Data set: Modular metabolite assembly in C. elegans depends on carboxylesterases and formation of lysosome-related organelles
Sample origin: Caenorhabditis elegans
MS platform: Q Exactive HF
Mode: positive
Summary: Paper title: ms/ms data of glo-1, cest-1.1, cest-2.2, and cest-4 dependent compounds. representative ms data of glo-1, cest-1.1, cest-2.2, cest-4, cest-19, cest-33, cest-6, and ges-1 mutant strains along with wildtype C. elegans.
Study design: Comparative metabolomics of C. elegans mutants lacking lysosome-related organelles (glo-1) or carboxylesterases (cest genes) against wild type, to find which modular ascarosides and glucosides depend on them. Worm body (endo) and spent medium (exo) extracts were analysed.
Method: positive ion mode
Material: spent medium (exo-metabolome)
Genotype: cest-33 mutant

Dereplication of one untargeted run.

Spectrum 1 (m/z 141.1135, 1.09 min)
55.946,3
56.943,3
70.065,100 = C4H8N+ (C2H5N3 lost)
72.081,4
72.937,4
86.095,5 = C5H12N+ (CHN3 lost)
96.968,2
99.087,3
101.038,2
112.083,29
113.960,5
123.053,3
141.113,10 = precursor
-> C6H13N4+; most likely C6H12N4 as [M+H]+. No structure assigned. (p = 0.94)

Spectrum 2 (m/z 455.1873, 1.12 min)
60.045,10 = C2H6NO+
69.034,3
70.065,4
72.045,14 = C3H6NO+
81.033,4 = C5H5O+
84.043,52 = C4H6NO+
85.027,4
96.041,11
97.024,4
98.056,8
108.040,2
109.024,4
114.052,2
126.053,73
127.037,4
138.055,100 = C7H8NO2+
144.066,19 = C6H10NO3+
162.076,59 = C6H12NO4+
168.065,29 = C8H10NO3+
180.087,15 = C6H14NO5+
186.076,32 = C8H12NO4+
188.092,3
269.113,4
276.108,36 = C11H18NO7+ (C6H13NO5 lost)
287.124,8 = C12H19N2O6+ (C5H12O6 lost)
-> [M+H]+ of C17H30N2O12: (NAG)(MUR)-None, CC(=O)NC1C(OC2C(CO)OC(O)C(N)C2OC(C)C(=O)O)OC(CO)C(O)C1O, or an isomer much like it. Likely class: Organooxygen compounds. (p = 0.92)

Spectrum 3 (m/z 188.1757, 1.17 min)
58.065,21 = C3H8N+ (C6H14N2O lost)
60.045,2
70.065,2
72.045,5 = C3H6NO+ (C6H16N2 lost)
72.081,36 = C4H10N+ (C5H12N2O lost)
84.080,9 = C5H10N+ (C4H12N2O lost)
100.071,21
112.108,16
113.030,3
114.088,45
117.099,3
128.069,2
129.137,2
131.117,6 = C6H15N2O+ (*NCCCCNC(C)=O)
143.118,2
156.040,7
170.165,2
171.149,64 = C9H19N2O+ (NH3 lost)
188.176,100 = precursor
-> [M+H]+ of C9H21N3O: N8-Acetylspermidine, CC(=O)NCCCCNCCCN. (p = 0.96).
Structure candidates for C9H21N3O [M+H]+, most likely first: 0.96 N8-Acetylspermidine, CC(=O)NCCCCNCCCN; 0.04 not listed

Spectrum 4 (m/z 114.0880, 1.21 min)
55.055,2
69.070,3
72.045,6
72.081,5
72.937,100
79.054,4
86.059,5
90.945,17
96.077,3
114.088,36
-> Not annotated.

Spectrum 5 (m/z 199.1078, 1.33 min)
69.034,3
69.070,2
70.065,2
71.049,3
81.033,2
84.080,3
86.095,6 = C5H12N+ (C4H3NO3 lost)
99.040,4
114.088,2
139.087,100 = C7H11N2O+ (C2H4O2 lost)
153.102,4
181.053,2
181.097,68 = C9H13N2O2+ (H2O lost)
182.092,6
188.924,2
199.108,95 = precursor
-> The ion is C9H15N2O3+. (p = 0.99)

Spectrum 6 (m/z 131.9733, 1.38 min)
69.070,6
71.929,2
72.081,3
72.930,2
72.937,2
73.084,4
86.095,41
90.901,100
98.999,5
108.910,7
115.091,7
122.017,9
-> No confident match or formula.

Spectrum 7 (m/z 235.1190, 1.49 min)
70.065,16 = C4H8N+ (C7H7N3O2 lost)
82.052,6
83.060,2 = C4H7N2+ (C7H8N2O2 lost)
110.067,45
121.037,1
123.053,1
138.066,2 = C6H8N3O+ (C5H7NO lost)
162.103,7 = C9H12N3+ (C2H3NO2 lost)
166.061,4 = C7H8N3O2+ (C4H7N lost)
170.914,2
188.925,3
193.930,6
207.124,4 = C10H15N4O+ (CO lost)
211.941,5
217.108,3 = C11H13N4O+ (H2O lost)
235.119,100 = precursor
-> Level 2: Cyclo(his-pro) | C11H14N4O2 | [M+H]+ | O=C1NC(Cc2cnc[nH]2)C(=O)N2CCCC12

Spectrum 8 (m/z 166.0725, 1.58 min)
50.050,1
100.071,1
110.031,6
123.064,1
128.044,4
135.029,2 = C5H3N4O+ (CH5N lost)
142.967,2
149.046,23 = C6H5N4O+ (NH3 lost)
153.041,1
166.072,100 = precursor
-> C6H8N5O+; most likely C6H7N5O as [M+H]+. No structure assigned. Likely class: Imidazopyrimidines. (p = 0.98).
Structure candidates for C6H7N5O [M+H]+, most likely first: 0.37 2-(methylamino)-1,7-dihydropurin-6-one, CNc1nc2nc[nH]c2c(=O)[nH]1; 0.05 1-Methylguanine, Cn1c(N)nc2nc[nH]c2c1=O; 0.58 not listed

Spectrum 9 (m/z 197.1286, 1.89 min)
150.115,12 = C9H14N2+•
151.123,8 = C9H15N2+ (CH2O2 lost)
179.118,100 = C10H15N2O+ (H2O lost)
197.129,28 = precursor
-> The ion is C10H17N2O2+. (p = 0.98)

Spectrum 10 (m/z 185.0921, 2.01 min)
60.045,18 = C2H6NO+ (C6H7NO2 lost)
70.065,100 = C4H8N+ (C4H5NO3 lost)
98.056,4
100.035,8
139.087,17 = C7H11N2O+ (CH2O2 lost)
157.097,24 = C7H13N2O2+ (CO lost)
168.102,2
185.092,71 = precursor
-> The ion is C8H13N2O3+. (p = 1.00).
Structure candidates for C8H12N2O3 [M+H]+, most likely first: 0.47 O=C1NC(CO)C(=O)N2CCCC12; 0.53 not listed

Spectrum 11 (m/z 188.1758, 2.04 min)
58.066,20 = C3H8N+ (C6H14N2O lost)
60.045,2
72.045,6 = C3H6NO+ (C6H16N2 lost)
72.081,72 = C4H10N+ (C5H12N2O lost)
84.080,8 = C5H10N+ (C4H12N2O lost)
100.071,48
112.108,18
113.103,1
114.088,49
115.083,2
117.099,5
131.117,6 = C6H15N2O+ (*NCCCCNC(C)=O)
143.118,3 = C7H15N2O+ (C2H7N lost)
156.113,1
170.165,2
171.113,3
171.149,64 = C9H19N2O+ (NH3 lost)
188.176,100 = precursor
-> [M+H]+ of C9H21N3O: N8-Acetylspermidine, CC(=O)NCCCCNCCCN. Likely class: Carboximidic acids and derivatives. (p = 0.96).
Structure candidates for C9H21N3O [M+H]+, most likely first: 0.96 N8-Acetylspermidine, CC(=O)NCCCCNCCCN; 0.04 not listed

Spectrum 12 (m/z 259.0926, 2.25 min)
55.018,5 = C3H3O+
68.050,6 = C4H6N+ (C6H9NO6 lost)
70.065,6 = C4H8N+ (C6H7NO6 lost)
72.081,7 = C4H10N+ (C6H5NO6 lost)
80.050,5 = C5H6N+ (C5H9NO6 lost)
82.028,14 = C4H4NO+ (C6H11NO5 lost)
84.043,8 = C4H6NO+ (C6H9NO5 lost)
92.047,7
96.041,7
100.035,20
114.088,7
120.042,12
126.053,5
135.091,11 = C8H11N2+ (C2H4O6 lost)
139.050,99 = C6H7N2O2+ (C4H8O4 lost)
148.039,16 = C8H6NO2+ (C2H9NO4 lost)
153.066,12 = C7H9N2O2+ (C3H6O4 lost)
165.066,15 = C8H9N2O2+ (C2H6O4 lost)
169.061,60 = C7H9N2O3+ (C3H6O3 lost)
177.066,48 = C9H9N2O2+ (CH6O4 lost)
177.102,13
181.061,31 = C8H9N2O3+ (C2H6O3 lost)
190.134,7
193.061,38 = C9H9N2O3+ (CH6O3 lost)
195.113,30
205.061,100 = C10H9N2O3+ (3 H2O lost)
223.071,94 = C10H11N2O4+ (2 H2O lost)
259.093,6 = precursor
-> C10H15N2O6+; most likely C10H14N2O6 as [M+H]+. No structure assigned. (p = 0.96).
Structure candidates for C10H14N2O6 [M+H]+, most likely first: 0.28 1-Methylpseudouridine, Cn1cc(C2OC(CO)C(O)C2O)c(=O)[nH]c1=O; 0.04 Cn1c(=O)[nH]cc(C2OC(CO)C(O)C2O)c1=O; 0.68 not listed
